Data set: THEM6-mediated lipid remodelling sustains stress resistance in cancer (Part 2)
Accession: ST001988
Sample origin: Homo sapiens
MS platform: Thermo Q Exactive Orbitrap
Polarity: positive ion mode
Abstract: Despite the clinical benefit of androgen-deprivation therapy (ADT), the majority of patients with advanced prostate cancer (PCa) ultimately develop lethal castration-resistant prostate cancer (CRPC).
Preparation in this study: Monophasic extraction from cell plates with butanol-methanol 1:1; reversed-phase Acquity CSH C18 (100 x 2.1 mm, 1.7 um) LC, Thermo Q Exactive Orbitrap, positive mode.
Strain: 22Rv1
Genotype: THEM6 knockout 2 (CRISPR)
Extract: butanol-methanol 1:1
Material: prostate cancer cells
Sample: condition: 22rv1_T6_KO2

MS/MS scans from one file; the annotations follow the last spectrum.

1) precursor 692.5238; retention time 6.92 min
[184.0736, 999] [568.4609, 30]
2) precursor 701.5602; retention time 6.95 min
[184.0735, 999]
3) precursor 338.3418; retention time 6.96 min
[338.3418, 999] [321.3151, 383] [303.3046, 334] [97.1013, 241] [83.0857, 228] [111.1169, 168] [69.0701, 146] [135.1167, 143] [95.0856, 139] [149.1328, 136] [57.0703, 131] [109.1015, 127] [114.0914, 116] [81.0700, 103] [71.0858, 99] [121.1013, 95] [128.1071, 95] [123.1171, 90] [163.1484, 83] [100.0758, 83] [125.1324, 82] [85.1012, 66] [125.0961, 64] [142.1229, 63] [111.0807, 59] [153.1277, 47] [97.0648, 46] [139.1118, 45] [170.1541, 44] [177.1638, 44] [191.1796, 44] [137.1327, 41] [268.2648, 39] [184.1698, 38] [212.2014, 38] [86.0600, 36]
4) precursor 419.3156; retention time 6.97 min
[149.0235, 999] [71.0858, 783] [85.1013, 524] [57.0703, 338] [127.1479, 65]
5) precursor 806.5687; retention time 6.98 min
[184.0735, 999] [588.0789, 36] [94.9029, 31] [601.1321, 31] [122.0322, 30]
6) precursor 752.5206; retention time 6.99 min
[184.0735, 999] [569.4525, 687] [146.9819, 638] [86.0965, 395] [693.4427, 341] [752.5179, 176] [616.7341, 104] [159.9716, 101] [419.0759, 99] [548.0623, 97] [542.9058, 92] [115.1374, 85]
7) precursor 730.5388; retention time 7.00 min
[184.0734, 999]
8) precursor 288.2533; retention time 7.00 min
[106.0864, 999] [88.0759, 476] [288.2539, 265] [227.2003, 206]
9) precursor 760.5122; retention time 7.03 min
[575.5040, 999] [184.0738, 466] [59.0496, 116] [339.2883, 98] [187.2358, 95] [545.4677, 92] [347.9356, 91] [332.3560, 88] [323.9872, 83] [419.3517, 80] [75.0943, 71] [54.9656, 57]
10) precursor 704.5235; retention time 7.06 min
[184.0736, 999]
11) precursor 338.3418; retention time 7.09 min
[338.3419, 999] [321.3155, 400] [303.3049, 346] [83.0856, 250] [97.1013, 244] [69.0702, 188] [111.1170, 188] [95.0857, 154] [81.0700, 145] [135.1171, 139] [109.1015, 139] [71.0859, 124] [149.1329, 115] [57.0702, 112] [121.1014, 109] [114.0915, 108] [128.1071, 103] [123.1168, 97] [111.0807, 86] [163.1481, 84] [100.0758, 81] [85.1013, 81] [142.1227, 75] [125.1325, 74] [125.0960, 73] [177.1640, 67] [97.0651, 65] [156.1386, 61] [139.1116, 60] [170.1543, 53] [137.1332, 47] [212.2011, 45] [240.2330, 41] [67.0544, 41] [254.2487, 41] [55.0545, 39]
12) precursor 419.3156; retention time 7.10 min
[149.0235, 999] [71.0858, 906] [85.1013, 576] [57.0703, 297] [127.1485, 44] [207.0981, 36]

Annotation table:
1 (692.5238): [M+H]+ of PC 29:0, C37H74NO8P.
Assigned peaks: 184.0736: C5H15NO4P+
2 (701.5602): Likely formula C39H77N2O6P ([M+H]+, ion C39H78N2O6P+). Class: Sphingolipids. (p = 0.95).
Assigned peaks: 184.0735: C5H15NO4P+
3 (338.3418): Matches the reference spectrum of FA 22:1 amide: C22H43NO, ion [M+H]+. Belongs to fatty acid amide.
Assigned peaks: 57.0703: C4H9+ | 69.0701: C5H9+ | 71.0858: C5H11+ | 81.0700: C6H9+ | 83.0857: C6H11+ | 85.1012: C6H13+ | 86.0600: C4H8NO+ | 95.0856: C7H11+ | 97.0648: C6H9O+ | 97.1013: C7H13+ | 100.0758: C5H10NO+ | 109.1015: C8H13+ | 111.0807: C7H11O+ | 111.1169: C8H15+ | 114.0914: C6H12NO+ | 121.1013: C9H13+ | 123.1171: C9H15+ | 125.0961: C8H13O+ | 125.1324: C9H17+ | 128.1071: C7H14NO+ | 135.1167: C10H15+ | 137.1327: C10H17+ | 139.1118: C9H15O+ (C13H29N lost) | 142.1229: C8H16NO+ (C14H28 lost) | 149.1328: C11H17+ (C11H27NO lost) | 153.1277: C10H17O+ (C12H27N lost) | 163.1484: C12H19+ (C10H25NO lost) | 170.1541: C10H20NO+ (C12H24 lost) | 177.1638: C13H21+ (C9H23NO lost) | 184.1698: C11H22NO+ (C11H22 lost) | 212.2014: C13H26NO+ (C9H18 lost) | 303.3046: C22H39+ (H2O + NH3 lost) | 321.3151: C22H41O+ (NH3 lost) | 338.3418: C22H44NO+ precursor
4 (419.3156): Formula C26H42O4 ([M+H]+), rings plus double bonds: 6. No structure assigned.
Assigned peaks: 57.0703: C4H9+ | 71.0858: C5H11+ | 85.1013: C6H13+ | 127.1479: C9H19+ | 149.0235: C8H5O3+
5 (806.5687): [M+H]+ of PC 38:6, C46H80NO8P (rule-based lipid annotation).
Assigned peaks: 184.0735: C5H15NO4P+
6 (752.5206): The ion is C40H76NNaO8P+. Class: Glycerophospholipids.
Assigned peaks: 86.0965: C5H12N+ | 146.9819: C2H5NaO4P+ | 752.5179: C40H76NNaO8P+ precursor
7 (730.5388): The ion is C40H77NO8P+. Class: Glycerophospholipids. (p = 0.91).
Assigned peaks: 184.0734: C5H15NO4P+
8 (288.2533): [M+H]+, C16H33NO3, CCCCCCCCCCCC(=O)N(CCO)CCO, Lauryl diethanolamide [level 2] Branching and double-bond position are not determined by this spectrum.
Assigned peaks: 88.0759: C4H10NO+ | 106.0864: C4H12NO2+ (C12H22O lost) | 227.2003: C14H27O2+ (C2H7NO lost) | 288.2539: C16H34NO3+ precursor
9 (760.5122): phosphatidylserine; PS 34:2; C40H74NO10P; [M+H]+.
Assigned peaks: 59.0496: C3H7O+ | 419.3517: C27H47O3+ | 575.5040: C37H67O4+ (C3H8NO6P lost)
10 (704.5235): Likely formula C38H74NO8P ([M+H]+, ion C38H75NO8P+).
Assigned peaks: 184.0736: C5H15NO4P+
11 (338.3418): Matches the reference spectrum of FA 22:1 amide: C22H43NO, ion [M+H]+.
Assigned peaks: 55.0545: C4H7+ | 57.0702: C4H9+ | 67.0544: C5H7+ | 69.0702: C5H9+ | 71.0859: C5H11+ | 81.0700: C6H9+ | 83.0856: C6H11+ | 85.1013: C6H13+ | 95.0857: C7H11+ | 97.0651: C6H9O+ | 97.1013: C7H13+ | 100.0758: C5H10NO+ | 109.1015: C8H13+ | 111.0807: C7H11O+ | 111.1170: C8H15+ | 114.0915: C6H12NO+ | 121.1014: C9H13+ | 123.1168: C9H15+ | 125.0960: C8H13O+ | 125.1325: C9H17+ | 128.1071: C7H14NO+ | 135.1171: C10H15+ | 137.1332: C10H17+ | 139.1116: C9H15O+ (C13H29N lost) | 142.1227: C8H16NO+ (C14H28 lost) | 149.1329: C11H17+ (C11H27NO lost) | 156.1386: C9H18NO+ (C13H26 lost) | 163.1481: C12H19+ (C10H25NO lost) | 170.1543: C10H20NO+ (C12H24 lost) | 177.1640: C13H21+ (C9H23NO lost) | 212.2011: C13H26NO+ (C9H18 lost) | 240.2330: C15H30NO+ (C7H14 lost) | 254.2487: C16H32NO+ (C6H12 lost) | 303.3049: C22H39+ (H2O + NH3 lost) | 321.3155: C22H41O+ (NH3 lost) | 338.3419: C22H44NO+ precursor
12 (419.3156): Formula only (level 4): ion C26H43O4+; adduct uncertain.
Assigned peaks: 57.0703: C4H9+ | 71.0858: C5H11+ | 85.1013: C6H13+ | 127.1485: C9H19+ | 149.0235: C8H5O3+
